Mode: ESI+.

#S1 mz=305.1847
108.0783 5 C7H10N+
120.0783 11 C8H10N+
121.0856 14 C5H13O3+
122.0929 4
124.0740 22 C7H10NO+
138.0880 15
162.0875 5
166.0845 14 C9H12NO2+
180.0996 100 C10H14NO2+
181.1031 15
189.1362 4
200.1042 6 C13H14NO+
217.1707 4
231.1148 4
242.1133 4
245.1263 14 C14H17N2O2+ (C3H8O lost)
245.1637 10 C15H21N2O+ (C2H4O2 lost)
257.1218 6
Assignment: Composition C17H25N2O3+; not identified further. Confidence 0.98. RT 3.6 min.

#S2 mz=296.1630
91.0522 6 C7H7+
115.0521 3
178.0758 70
179.0811 18
189.0527 3
190.0763 3
191.0836 100 C15H11+
192.0866 10
193.0978 17 C15H13+
203.0832 7 C16H11+ (C3H11NO2 lost)
204.0896 17
215.0788 3
217.1012 3
218.1068 3
219.1152 47 C17H15+ (C2H7NO2 lost)
220.1165 7
229.0982 8 C18H13+ (CH9NO2 lost)
250.1561 7 C18H20N+ (CH2O2 lost)
Assignment: Composition C19H22NO2+; not identified further. Confidence 0.99. RT 3.4 min.

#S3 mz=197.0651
69.0428 4 C3H5N2+
71.0223 4 C2H3N2O+
97.0236 3
112.0485 4 C4H6N3O+ (C3H3NO2 lost)
113.0315 2
122.0861 3
140.0430 100 C5H6N3O2+ (C2H3NO lost)
141.0447 3
182.0397 11
197.0642 21 precursor
Assignment: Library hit: 1,7-dimethyluric acid; C7H8N4O3; [M+H]+; Cn1c(=O)[nH]c2[nH]c(=O)n(C)c2c1=O. A positional isomer or stereoisomer could give the same spectrum. Compound class: Organoheterocyclic compounds / Imidazopyrimidines. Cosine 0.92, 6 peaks. RT 0.8 min.

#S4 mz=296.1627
91.0512 10
165.0707 6
178.0758 76
179.0802 19
191.0832 100 C15H11+
192.0876 9
193.0999 13 C15H13+
203.0844 13 C16H11+ (C3H11NO2 lost)
204.0913 23
205.0928 5
217.0981 6 C17H13+ (C2H9NO2 lost)
219.1148 56 C17H15+ (C2H7NO2 lost)
220.1189 10
229.0984 22 C18H13+ (CH9NO2 lost)
231.0788 8
232.0865 7
247.1086 7 C18H15O+ (CH7NO lost)
250.1562 11 C18H20N+ (CH2O2 lost)
Assignment: C19H22NO2+; most likely C19H21NO2 as [M+H]+. No structure assigned. Confidence 0.97. RT 2.9 min.
Candidates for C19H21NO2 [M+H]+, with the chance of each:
- 15% CNCCCC1(C(=O)O)c2ccccc2Cc2ccccc21 (in silico)
- 85% something else

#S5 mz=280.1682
115.0523 6 C9H7+
153.0683 12 C12H9+
178.0769 3
179.0827 3
191.0839 26 C15H11+ (C4H11NO lost)
192.0868 4
202.0760 5
203.0832 10 C16H11+ (C3H11NO lost)
204.0914 6
205.0994 19 C16H13+ (C3H9NO lost)
215.0841 65
216.0909 100
217.0947 14
229.0993 12
230.1054 4
231.1149 40 C18H15+ (CH7NO lost)
232.1188 6
262.1573 7 C19H20N+ (H2O lost)
Assignment: Composition C19H22NO+; not identified further. Class: Dibenzocycloheptenes. Confidence 1.00. RT 3.5 min.

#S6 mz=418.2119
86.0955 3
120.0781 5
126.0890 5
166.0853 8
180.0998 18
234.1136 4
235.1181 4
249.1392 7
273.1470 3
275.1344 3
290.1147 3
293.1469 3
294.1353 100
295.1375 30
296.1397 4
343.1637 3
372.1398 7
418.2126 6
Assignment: Unassigned. RT 3.9 min.

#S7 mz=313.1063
91.0520 5 C7H7+
119.0472 24 C8H7O+
131.0478 3
147.0419 100 C9H7O2+
148.0458 7
149.0572 36 C9H9O2+
150.0603 4
159.0423 6 C10H7O2+
173.0584 5 C11H9O2+
175.0737 2
183.0780 5 C13H11O+
211.0733 10 C14H11O2+
219.0646 5 C12H11O4+ (C6H6O lost)
225.0885 5 C15H13O2+ (C3H4O3 lost)
235.0737 4 C16H11O2+ (C2H6O3 lost)
249.0890 2
253.0842 7 C16H13O3+ (C2H4O2 lost)
271.0953 11 C16H15O4+ (C2H2O lost)
Assignment: Composition C18H17O5+; not identified further. Confidence 0.99. RT 3.4 min.

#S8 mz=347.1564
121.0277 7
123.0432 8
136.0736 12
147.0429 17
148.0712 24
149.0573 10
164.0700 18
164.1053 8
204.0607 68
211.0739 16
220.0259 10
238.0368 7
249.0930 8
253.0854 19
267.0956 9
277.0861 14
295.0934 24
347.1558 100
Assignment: Unknown. RT 3.4 min.

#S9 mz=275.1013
120.0775 2
121.0725 3
147.0427 3
169.0736 6 C11H9N2+
188.0694 2
197.0728 4
199.0842 13 C12H11N2O+ (C2H4O3 lost)
214.0735 3
215.0796 100 C12H11N2O2+ (C2H4O2 lost)
216.0862 37
217.0923 5
229.0960 19 C13H13N2O2+ (CH2O2 lost)
230.1030 10
257.0919 6
275.1007 21 precursor
Assignment: C14H15N2O4+; most likely C14H14N2O4 as [M+H]+. No structure assigned. Confidence 0.78. RT 2.7 min.

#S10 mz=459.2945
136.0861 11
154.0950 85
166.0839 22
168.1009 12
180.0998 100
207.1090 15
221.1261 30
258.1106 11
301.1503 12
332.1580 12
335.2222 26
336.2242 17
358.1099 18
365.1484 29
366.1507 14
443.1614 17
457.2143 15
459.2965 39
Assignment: Unknown. RT 3.6 min.

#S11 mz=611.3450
180.1010 10 C10H14NO2+
301.1531 14
343.1653 23 C24H23O2+
344.1718 44 C22H22N3O+
345.1751 11
359.1590 28
360.1658 17 C22H22N3O2+
466.2354 18 C31H32NO3+
467.2381 10 C28H35O6+
468.2492 100 C31H34NO3+
469.2526 39
470.2579 8
485.2523 15
486.2571 8
591.3147 9
593.3342 63
594.3356 24
611.3431 8 precursor
Assignment: C33H47N4O7+; most likely C33H46N4O7 as [M+H]+. No structure assigned. Class: Tetrapyrroles and derivatives. Confidence 0.97. RT 4.0 min.
Candidates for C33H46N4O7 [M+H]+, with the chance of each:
- 6% CCC1C(C=C2NC(Cc3[nH]c(CC4NC(=O)C(C(C)O)=C4C)c(C)c3CCC(=O)O)=C(CCC(=O)O)C2C)NC(=O)C1C
- 6% CC=C1C(O)NC(Cc2[nH]c(C=c3[nH]c(=C(O)C4NC(=O)C(C)C4CC)c(C)c3CCC(=O)O)c(CCC(=O)O)c2C)C1C
- 88% something else

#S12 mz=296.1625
91.0530 6 C7H7+
136.0726 5
178.0754 98
179.0798 16
191.0829 100 C15H11+
192.0844 15
193.0982 15 C15H13+
203.0794 7
204.0916 30
205.0947 7
219.1154 65 C17H15+ (C2H7NO2 lost)
228.0961 6
229.0987 21 C18H13+ (CH9NO2 lost)
231.0824 6
232.0847 9
247.1090 5 C18H15O+ (CH7NO lost)
250.1599 8
277.0977 5
Assignment: Composition C19H22NO2+; not identified further. Confidence 0.99. RT 3.0 min.

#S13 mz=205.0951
91.0522 7 C7H7+
115.0521 16 C9H7+ (C2H6N2O2 lost)
117.0563 12
118.0631 100 C8H8N+ (C3H5NO2 lost)
119.0665 7
130.0630 17 C9H8N+ indolylmethyl (quinolinium)
132.0784 29 C9H10N+ (C2H3NO2 lost)
133.0815 3
142.0631 27 C10H8N+ (CH5NO2 lost)
143.0708 39
144.0782 47 C10H10N+ (CH3NO2 lost)
145.0821 3
146.0576 97 C9H8NO+ (C2H5NO lost)
147.0602 6
155.0572 3
159.0898 20 C10H11N2+ tryptophan immonium
170.0577 21 C11H8NO+ (H2O + NH3 lost)
188.0684 16 C11H10NO2+ (NH3 lost)
Assignment: Neutral formula C11H12N2O2 ([M+H]+); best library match Tryptophan, SMILES NC(Cc1c[nH]c2ccccc12)C(=O)O. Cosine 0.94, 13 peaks. RT 0.8 min.

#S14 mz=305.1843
86.0947 3
95.0829 7
108.0783 8
110.0955 3
120.0787 9 C8H10N+
121.0853 5 C5H13O3+
124.0743 14 C7H10NO+
138.0890 21 C8H12NO+
147.1155 6 C11H15+
162.0897 5 C10H12NO+
166.0849 13 C9H12NO2+
180.1000 100 C10H14NO2+
181.1022 11
200.1055 4
217.1321 6 C13H17N2O+ (C4H8O2 lost)
245.1256 22 C14H17N2O2+ (C3H8O lost)
245.1634 11 C15H21N2O+ (C2H4O2 lost)
287.1389 5
Assignment: Composition C17H25N2O3+; not identified further. Confidence 0.98. RT 3.6 min.

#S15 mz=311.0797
86.0940 3
92.0474 26 C6H6N+
107.0489 4
108.0428 39 C6H6NO+
109.0984 4
141.0515 7
154.0580 11
155.0653 5
156.0094 50 C6H6NO2S+
156.0743 100 C6H10N3O2+
157.0779 7
173.0571 13
230.0797 7
245.0985 16
246.1031 5
271.0972 5
309.1535 4
311.0797 13 precursor
Assignment: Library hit: Sulfadimethoxine; C12H14N4O4S; [M+H]+; COc1cc(NS(=O)(=O)c2ccc(N)cc2)nc(OC)n1. The isomer Sulfadoxine (COc1ncnc(NS(=O)(=O)c2ccc(N)cc2)c1OC) fits about as well. Belongs to Benzene and substituted derivatives. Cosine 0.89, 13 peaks. RT 3.8 min.

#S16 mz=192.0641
104.0484 9 C7H6N+ (C3H4O3 lost)
107.0476 22
118.0646 4 C8H8N+ (C2H2O3 lost)
128.0466 75
129.0508 9
131.0875 4
132.0435 22 C8H6NO+ (C2H4O2 lost)
135.0415 19
146.0574 100 C9H8NO+ (CH2O2 lost)
147.0600 9
149.1033 4
Assignment: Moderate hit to (2-oxo-2,3-dihydro-1H-indol-3-yl)acetic acid, O=C(O)CC1C(O)=Nc2ccccc21; C10H9NO3 as [M+H]+. The formula is firmer than the structure. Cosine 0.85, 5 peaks. RT 2.5 min.

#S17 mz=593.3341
126.0892 3
166.0843 5 C9H12NO2+
180.0999 3
285.1585 2
303.1690 2
343.1644 53
344.1716 73 C22H22N3O+
345.1791 65
346.1825 14
468.2487 14 C31H34NO3+
469.2552 13 C28H37O6+
470.2649 100 C31H36NO3+
471.2680 31
472.2702 3
591.3174 5
593.3335 27 precursor
Assignment: C33H45N4O6+; most likely C33H44N4O6 as [M+H]+. No structure assigned. Class: Tetrapyrroles and derivatives. Confidence 0.99. RT 4.1 min.
Candidates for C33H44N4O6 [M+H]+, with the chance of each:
- 49% Urobilinogen, CCC1=C(C)C(Cc2[nH]c(Cc3[nH]c(CC4NC(=O)C(C)=C4CC)c(C)c3CCC(=O)O)c(CCC(=O)O)c2C)NC1=O
- 3% CCC1=C(C)C(Cc2[nH]c(Cc3[nH]c(CC4NC(=O)C(CC)=C4C)c(C)c3CCC(=O)O)c(CCC(=O)O)c2C)NC1=O
- 3% CCC=C(C)C(Cc1[nH]c(C=C2N=C(CC3NC(=O)C(C)=C3CC)C(C)=C2CCC(=O)O)c(CCC(=O)O)c1C)NC=O
- 45% something else

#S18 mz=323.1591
96.0789 21 C6H10N+
106.0623 10
120.0790 4
124.0738 100 C7H10NO+
125.0774 5
136.0735 16 C8H10NO+
137.0568 6
138.0889 4
164.0693 12 C9H10NO2+
165.0537 6 C9H9O3+
182.0794 8 C9H12NO3+
200.1033 2
214.1229 3
246.1103 9 C14H16NO3+ (C2H7NO2 lost)
247.1165 3
260.1270 4 C15H18NO3+ (CH5NO2 lost)
288.1241 3
306.1330 5
Assignment: Composition C16H23N2O5+; not identified further. Confidence 0.98. RT 2.8 min.

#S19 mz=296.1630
91.0520 6 C7H7+
178.0759 89
179.0798 18
180.0862 3
191.0836 100 C15H11+
192.0874 15
193.0986 16 C15H13+
202.0782 3
203.0846 4
204.0915 21
205.0948 4
217.0986 4
218.1073 4
219.1151 58 C17H15+ (C2H7NO2 lost)
220.1192 8
229.0989 11 C18H13+ (CH9NO2 lost)
247.1090 2
250.1559 10 C18H20N+ (CH2O2 lost)
Assignment: Composition C19H22NO2+; not identified further. Confidence 0.99. RT 3.3 min.

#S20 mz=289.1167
110.0683 4
132.9577 3
161.0569 3
162.0865 3
177.0538 4 C10H9O3+
183.0910 3
184.0762 4
202.0874 5
211.0782 4
213.1017 12 C13H13N2O+ (C2H4O3 lost)
227.0691 3
228.0861 4
229.0956 100 C13H13N2O2+ (C2H4O2 lost)
230.1021 60
231.1068 10
243.1152 9
244.1192 4
289.1163 33 precursor
Assignment: C15H17N2O4+; most likely C15H16N2O4 as [M+H]+. No structure assigned. Confidence 0.77. RT 3.1 min.

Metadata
Organism or sample type: Homo sapiens
Acquired on: maXis
Preparation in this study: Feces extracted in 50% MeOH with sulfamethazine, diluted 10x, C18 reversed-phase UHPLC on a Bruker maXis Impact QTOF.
Run details: extract: 50% methanol; method: C18 RP-UHPLC, Bruker maXis Impact; material: feces; treatment: no buffer; clinical group: HIV infection with opioid and methamphetamine addiction
Study: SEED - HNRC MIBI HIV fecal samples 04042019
Tags: CMI, SEED, HIV, fecal, Human
MassIVE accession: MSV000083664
